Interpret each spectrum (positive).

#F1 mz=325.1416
80.9472 = 6
81.0694 = 8 C6H9+
95.0848 = 13 C7H11+
107.0851 = 6 C8H11+
109.1008 = 11 C8H13+
111.0430 = 7 C6H7O2+
156.0334 = 6
167.0847 = 45 C13H11+ (C7H10O4 lost)
179.0847 = 100 C14H11+ (C6H10O4 lost)
191.1059 = 7 C12H15O2+ (C8H6O2 lost)
195.0793 = 35 C14H11O+ (C6H10O3 lost)
205.0638 = 37 C15H9O+ (C5H12O3 lost)
207.1158 = 32 C16H15+ (C4H6O4 lost)
209.1162 = 85 C12H17O3+ (C8H4O lost)
223.0746 = 96 C15H11O2+ (C5H10O2 lost)
233.0591 = 64
237.1118 = 63 C13H17O4+ (C7H4 lost)
251.0693 = 65 C16H11O3+ (C4H10O lost)
251.1051 = 40 C17H15O2+ (C3H6O2 lost)
264.1490 = 8
265.1204 = 25 C18H17O2+ (C2H4O2 lost)
269.1383 = 7
274.9988 = 6
279.0989 = 9
307.1317 = 23 C20H19O3+ (H2O lost)
307.2259 = 9
308.2932 = 74
325.1420 = 8 C20H21O4+ (precursor)
Assignment: Ion formula C20H21O4+; adduct and structure open. tR 619 s.

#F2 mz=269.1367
81.0696 = 16 C6H9+ (C8H12O5 lost)
83.0853 = 4 C6H11+ (C8H10O5 lost)
85.0644 = 9 C5H9O+ (C9H12O4 lost)
86.0599 = 5
91.0538 = 4 C7H7+ (C7H14O5 lost)
95.0848 = 17 C7H11+ (C7H10O5 lost)
97.0643 = 5 C6H9O+ (C8H12O4 lost)
107.0849 = 9 C8H11+ (C6H10O5 lost)
109.1007 = 13 C8H13+ (C6H8O5 lost)
111.0436 = 14 C6H7O2+ (C8H14O3 lost)
121.1006 = 12 C9H13+ (C5H8O5 lost)
131.0849 = 5 C10H11+ (C4H10O5 lost)
133.1004 = 15 C10H13+ (C4H8O5 lost)
135.1162 = 5 C10H15+ (C4H6O5 lost)
147.1160 = 14 C11H15+ (C3H6O5 lost)
149.1320 = 12 C11H17+ (C3H4O5 lost)
153.0540 = 13 C8H9O3+ (C6H12O2 lost)
181.1221 = 4 C11H17O2+ (C3H4O3 lost)
187.1799 = 27
191.1056 = 4 C12H15O2+ (C2H6O3 lost)
209.1162 = 100 C12H17O3+ (C2H4O2 lost)
215.1789 = 17
228.2679 = 19
233.1887 = 10
237.1104 = 44 C13H17O4+ (CH4O lost)
251.1994 = 61
Assignment: Likely formula C14H20O5 ([M+H]+, ion C14H21O5+). tR 606 s.

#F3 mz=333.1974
162.0364 = 5 C9H8NS+ (C10H21NO lost)
288.1768 = 16 C18H26NS+ (CH3NO lost)
316.1714 = 100 C19H26NOS+ (NH3 lost)
333.1987 = 89 C19H29N2OS+ (precursor)
Assignment: Likely formula C19H28N2OS ([M+H]+, ion C19H29N2OS+). tR 612 s.
Chance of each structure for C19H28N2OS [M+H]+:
CC(N)c1nc(-c2cc(C(C)(C)C)c(O)c(C(C)(C)C)c2)cs1 0.11
not listed 0.89

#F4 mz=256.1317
91.0538 = 100 C7H7+ (C9H11NO2 lost)
178.0855 = 39 C10H12NO2+ (C6H6 lost)
Assignment: Likely formula C16H17NO2 ([M+H]+, ion C16H18NO2+). tR 602 s.

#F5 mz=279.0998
167.0849 = 58 C13H11+ (C5H4O3 lost)
178.0773 = 8
179.0846 = 7 C14H11+ (C4H4O3 lost)
195.0795 = 53 C14H11O+ (C4H4O2 lost)
205.0623 = 7
223.0745 = 100 C15H11O2+ (C3H4O lost)
233.0585 = 22 C16H9O2+ (C2H6O lost)
251.0691 = 63 C16H11O3+ (C2H4 lost)
Assignment: Likely formula C18H14O3 ([M+H]+, ion C18H15O3+). tR 615 s.
Chance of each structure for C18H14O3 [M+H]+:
2-ethoxy-3-phenylnaphthalene-1,4-dione, CCOC1=C(c2ccccc2)C(=O)c2ccccc2C1=O 0.34
2-ethoxy-6-phenylnaphthalene-1,4-dione, CCOC1=CC(=O)c2cc(-c3ccccc3)ccc2C1=O 0.12
2-(4-ethoxyphenyl)naphthalene-1,4-dione, CCOc1ccc(C2=CC(=O)c3ccccc3C2=O)cc1 0.05
2-ethoxy-5-phenylnaphthalene-1,4-dione, CCOC1=CC(=O)c2c(cccc2-c2ccccc2)C1=O 0.03
not listed 0.46

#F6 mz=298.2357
79.0540 = 13 C6H7+
81.0696 = 40 C6H9+
83.0854 = 16 C6H11+
91.0538 = 11 C7H7+
93.0694 = 35 C7H9+
95.0850 = 34 C7H11+
97.0644 = 10 C6H9O+
97.1006 = 14 C7H13+
105.0695 = 13 C8H9+ (C9H23NO3 lost)
107.0849 = 26 C8H11+ (C9H21NO3 lost)
109.1007 = 28 C8H13+ (C9H19NO3 lost)
111.0798 = 9 C7H11O+ (C10H21NO2 lost)
119.0850 = 18 C9H11+ (C8H21NO3 lost)
121.1006 = 51 C9H13+ (C8H19NO3 lost)
123.1160 = 20 C9H15+ (C8H17NO3 lost)
133.1005 = 31 C10H13+ (C7H19NO3 lost)
135.1162 = 22 C10H15+ (C7H17NO3 lost)
137.0955 = 10 C9H13O+ (C8H19NO2 lost)
137.1317 = 17 C10H17+ (C7H15NO3 lost)
147.1161 = 31 C11H15+ (C6H17NO3 lost)
149.1317 = 8 C11H17+ (C6H15NO3 lost)
203.1785 = 76 C15H23+ (C2H9NO3 lost)
213.1628 = 12 C16H21+ (CH11NO3 lost)
221.1891 = 58 C15H25O+ (C2H7NO2 lost)
231.1733 = 10 C16H23O+ (CH9NO2 lost)
238.2155 = 45 C15H28NO+ (C2H4O2 lost)
249.1838 = 100 C16H25O2+ (CH7NO lost)
266.2099 = 68 C16H28NO2+ (CH4O lost)
Assignment: Ion formula C17H32NO3+; adduct and structure open. tR 600 s.

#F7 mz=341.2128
79.0540 = 29 C6H7+
81.0696 = 52 C6H9+
89.0053 = 64 C3H5OS+
91.0537 = 34 C7H7+
93.0695 = 81 C7H9+
95.0851 = 64 C7H11+
97.0102 = 36 C5H5S+
105.0695 = 34 C8H9+
107.0850 = 45 C8H11+
109.1005 = 38 C8H13+
119.0850 = 92 C9H11+
121.1007 = 41 C9H13+
123.1164 = 21 C9H15+
133.1005 = 43 C10H13+
135.1159 = 26 C10H15+
145.0676 = 98 C7H13OS+ (C12H20O2 lost)
147.0800 = 27 C10H11O+ (C9H22O2S lost)
147.1163 = 36 C11H15+ (C8H18O3S lost)
149.1321 = 39 C11H17+ (C8H16O3S lost)
153.0726 = 41 C9H13S+ (C10H20O3 lost)
161.1318 = 31 C12H17+ (C7H16O3S lost)
163.1475 = 26 C12H19+ (C7H14O3S lost)
175.1465 = 22 C13H19+ (C6H14O3S lost)
181.0676 = 33 C10H13OS+ (C9H20O2 lost)
291.1792 = 22
291.2299 = 100 C19H31O2+ (H2OS lost)
309.1868 = 35 C18H29O2S+ (CH4O lost)
341.2127 = 66 C19H33O3S+ (precursor)
Assignment: Best ion formula, uncertain: C19H33O3S+. tR 614 s.

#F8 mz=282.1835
91.0538 = 100 C7H7+ (C12H17NO lost)
106.0647 = 6 C7H8N+ (C12H16O lost)
114.0909 = 4 C6H12NO+ (C13H12 lost)
120.0802 = 18 C8H10N+ (C11H14O lost)
175.0745 = 11
176.0779 = 14
181.1003 = 27 C14H13+ (C5H11NO lost)
264.1450 = 21
282.1834 = 69 C19H24NO+ (precursor)
Assignment: Likely formula C19H23NO ([M+H]+, ion C19H24NO+). Class: Benzene and substituted derivatives. tR 618 s.

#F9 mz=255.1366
91.0538 = 16 C7H7+ (C10H12O2 lost)
95.0487 = 8 C6H7O+ (C11H12O lost)
105.0330 = 100 C7H5O+ (C10H14O lost)
115.0536 = 15 C9H7+ (C8H12O2 lost)
130.1582 = 9
131.0847 = 10 C10H11+ (C7H8O2 lost)
135.0798 = 6 C9H11O+ (C8H8O lost)
149.0957 = 7 C10H13O+ (C7H6O lost)
159.0797 = 17 C11H11O+ (C6H8O lost)
163.0747 = 9 C10H11O2+ (C7H8 lost)
167.0850 = 5 C13H11+ (C4H8O2 lost)
179.0850 = 6 C14H11+ (C3H8O2 lost)
179.1420 = 4
194.1078 = 15 C15H14+•
199.0746 = 12 C13H11O2+ (C4H8 lost)
199.1220 = 10
209.1314 = 35 C16H17+ (CH2O2 lost)
214.2518 = 4
222.1031 = 29 C16H14O+•
227.1421 = 26 C16H19O+ (CO lost)
237.1262 = 28 C17H17O+ (H2O lost)
255.1366 = 60 C17H19O2+ (precursor)
Assignment: Ion formula C17H19O2+; adduct and structure open. tR 593 s.

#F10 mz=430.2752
81.0697 = 13 C6H9+
83.0853 = 10 C6H11+
93.0696 = 5 C7H9+
95.0851 = 15 C7H11+
97.1009 = 9 C7H13+
107.0850 = 6 C8H11+
109.1006 = 10 C8H13+
119.0849 = 5 C9H11+
121.1005 = 6 C9H13+
123.1161 = 7 C9H15+
133.1005 = 7 C10H13+
135.1161 = 4 C10H15+
136.0210 = 100 C7H6NS+
147.1157 = 6 C11H15+
149.1317 = 6 C11H17+
161.1318 = 6 C12H17+
175.1472 = 4 C13H19+
245.2255 = 15 C18H29+ (C8H11NO2S lost)
263.2357 = 14 C18H31O+ (C8H9NOS lost)
Assignment: The ion is best explained as C26H40NO2S+. tR 614 s.

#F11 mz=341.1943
85.0281 = 5 C4H5O2+
113.0227 = 9 C5H5O3+
145.0488 = 5 C6H9O4+ (C12H20O2 lost)
197.1525 = 13 C12H21O2+ (C6H8O4 lost)
207.1006 = 100 C12H15O3+ (C6H14O3 lost)
235.0954 = 38
253.1056 = 7 C13H17O5+ (C5H12O lost)
267.1212 = 23 C14H19O5+ (C4H10O lost)
Assignment: Likely formula C18H28O6 ([M+H]+, ion C18H29O6+). tR 594 s.

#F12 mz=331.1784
91.0538 = 100 C7H7+
106.0646 = 7 C7H8N+
120.0801 = 6 C8H10N+
181.1001 = 10 C14H13+ (C8H10N2O lost)
198.1266 = 18 C14H16N+ (C8H7NO lost)
331.1786 = 27 C22H23N2O+ (precursor)
Assignment: Likely formula C22H22N2O ([M+H]+, ion C22H23N2O+). tR 601 s.

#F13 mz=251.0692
97.1283 = 4
98.0969 = 5
105.0327 = 11 C7H5O+ (C9H6O2 lost)
129.0690 = 7
145.1003 = 5
153.0694 = 5 C12H9+ (C4H2O3 lost)
167.0849 = 85 C13H11+ (C3O3 lost)
177.0915 = 7
178.0767 = 26 C14H10+•
179.0848 = 78 C14H11+ (C2O3 lost)
195.0795 = 60 C14H11O+ (C2O2 lost)
202.1859 = 5
205.0634 = 92 C15H9O+ (CH2O2 lost)
223.0747 = 100 C15H11O2+ (CO lost)
233.0590 = 11 C16H9O2+ (H2O lost)
251.0672 = 6 C16H11O3+ (precursor)
Assignment: Ion formula C16H11O3+; adduct and structure open. tR 615 s.

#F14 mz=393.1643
167.9929 = 47 C7H6NS2+
348.1443 = 8 C19H26NOS2+ (CH3NO lost)
375.1537 = 6 C20H27N2OS2+ (H2O lost)
376.1383 = 100 C20H26NO2S2+ (NH3 lost)
393.1648 = 85 C20H29N2O2S2+ (precursor)
Assignment: Likely formula C20H28N2O2S2 ([M+H]+, ion C20H29N2O2S2+). Class: Benzothiazoles. tR 601 s.

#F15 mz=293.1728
81.0696 = 5 C6H9+
95.0851 = 5 C7H11+ (C10H14O4 lost)
111.0435 = 6 C6H7O2+ (C11H18O2 lost)
153.0540 = 16 C8H9O3+ (C9H16O lost)
181.0485 = 21 C9H9O4+ (C8H16 lost)
191.1056 = 17 C12H15O2+ (C5H10O2 lost)
195.1000 = 4 C11H15O3+ (C6H10O lost)
209.1162 = 67 C12H17O3+ (C5H8O lost)
219.1007 = 10 C13H15O3+ (C4H10O lost)
237.1109 = 100 C13H17O4+ (C4H8 lost)
251.1900 = 5
265.1783 = 5 C16H25O3+ (CO lost)
Assignment: Ion formula C17H25O4+; adduct and structure open. tR 605 s.

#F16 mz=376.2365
91.0538 = 92 C7H7+
106.0647 = 8 C7H8N+
120.0804 = 5 C8H10N+
156.1378 = 12 C9H18NO+
181.1004 = 11 C14H13+ (C10H17N3O lost)
198.1268 = 28 C14H16N+ (C10H14N2O lost)
277.1449 = 6
299.1266 = 4
331.1788 = 100 C22H23N2O+ (C2H7N lost)
Assignment: Best ion formula, uncertain: C24H30N3O+. tR 602 s.

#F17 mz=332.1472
81.0697 = 10 C6H9+
91.0541 = 12 C7H7+
93.0696 = 13 C7H9+
105.0330 = 10 C7H5O+
107.0851 = 9 C8H11+
121.1005 = 7 C9H13+
123.1164 = 14 C9H15+
133.1005 = 26 C10H13+ (C8H9NO5 lost)
135.1161 = 8 C10H15+ (C8H7NO5 lost)
149.0591 = 100 C9H9O2+ (C9H13NO3 lost)
149.1319 = 21 C11H17+ (C7H5NO5 lost)
151.1112 = 33 C10H15O+ (C8H7NO4 lost)
169.1214 = 15 C10H17O2+ (C8H5NO3 lost)
177.1265 = 13 C12H17O+ (C6H5NO4 lost)
195.1372 = 17 C12H19O2+ (C6H3NO3 lost)
254.2104 = 11
255.2137 = 37
287.2402 = 7
Assignment: Ion formula C18H22NO5+; adduct and structure open. tR 597 s.

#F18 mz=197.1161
95.0487 = 11 C6H7O+ (C5H10O2 lost)
95.0853 = 4 C7H11+ (C4H6O3 lost)
97.0281 = 38 C5H5O2+ (C6H12O lost)
99.0436 = 19 C5H7O2+ (C6H10O lost)
109.1006 = 5 C8H13+ (C3H4O3 lost)
113.9631 = 5
123.0434 = 26 C7H7O2+ (C4H10O lost)
137.0957 = 10 C9H13O+ (C2H4O2 lost)
141.0539 = 100 C7H9O3+ (C4H8 lost)
141.0901 = 12 C8H13O2+ (C3H4O lost)
151.1109 = 17 C10H15O+ (CH2O2 lost)
179.1058 = 59 C11H15O2+ (H2O lost)
197.1163 = 66 C11H17O3+ (precursor)
Assignment: Ion formula C11H17O3+; adduct and structure open. tR 594 s.

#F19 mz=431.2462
91.0538 = 20 C7H7+
144.0801 = 5 C10H10N+
181.1004 = 3 C14H13+
222.1261 = 1 C16H16N+
249.1373 = 10 C17H17N2+ (C14H14 lost)
314.1877 = 1 C23H24N+ (C8H7N lost)
431.2461 = 100 C31H31N2+ (precursor)
Assignment: Ion formula C31H31N2+; adduct and structure open. tR 592 s.

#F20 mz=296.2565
79.0540 = 19 C6H7+
81.0697 = 100 C6H9+
83.0852 = 21 C6H11+
93.0696 = 33 C7H9+
95.0851 = 98 C7H11+
107.0850 = 33 C8H11+ (C10H23NO2 lost)
109.1007 = 78 C8H13+ (C10H21NO2 lost)
119.0852 = 16 C9H11+ (C9H23NO2 lost)
121.1006 = 41 C9H13+ (C9H21NO2 lost)
123.1162 = 49 C9H15+ (C9H19NO2 lost)
130.1585 = 64
133.1006 = 26 C10H13+ (C8H21NO2 lost)
135.1161 = 41 C10H15+ (C8H19NO2 lost)
137.1316 = 18 C10H17+ (C8H17NO2 lost)
139.1113 = 14 C9H15O+ (C9H19NO lost)
145.1007 = 14 C11H13+ (C7H21NO2 lost)
147.1159 = 22 C11H15+ (C7H19NO2 lost)
149.1318 = 32 C11H17+ (C7H17NO2 lost)
161.1322 = 15 C12H17+ (C6H17NO2 lost)
163.1472 = 25 C12H19+ (C6H15NO2 lost)
173.1316 = 20
177.1627 = 14 C13H21+ (C5H13NO2 lost)
224.2000 = 15 C14H26NO+ (C4H8O lost)
243.2097 = 40 C18H27+ (2 H2O + NH3 lost)
255.2418 = 28
261.2200 = 70 C18H29O+ (H2O + NH3 lost)
278.2465 = 27 C18H32NO+ (H2O lost)
279.2300 = 30 C18H31O2+ (NH3 lost)
Assignment: Ion formula C18H34NO2+; adduct and structure open. tR 614 s.

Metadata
Source given for the study: environmental samples
Mass spectrometer: Q Exactive
Study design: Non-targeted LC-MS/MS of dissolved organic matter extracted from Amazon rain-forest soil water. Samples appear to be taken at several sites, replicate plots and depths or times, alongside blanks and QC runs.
Sample metadata: extract: solid phase extraction (PPL), methanol; method: C18 reverse phase, positive mode, Q Exactive; material: soil dissolved organic matter; setting: Amazon rain-forest soil
Title: Soil DOM
Keywords: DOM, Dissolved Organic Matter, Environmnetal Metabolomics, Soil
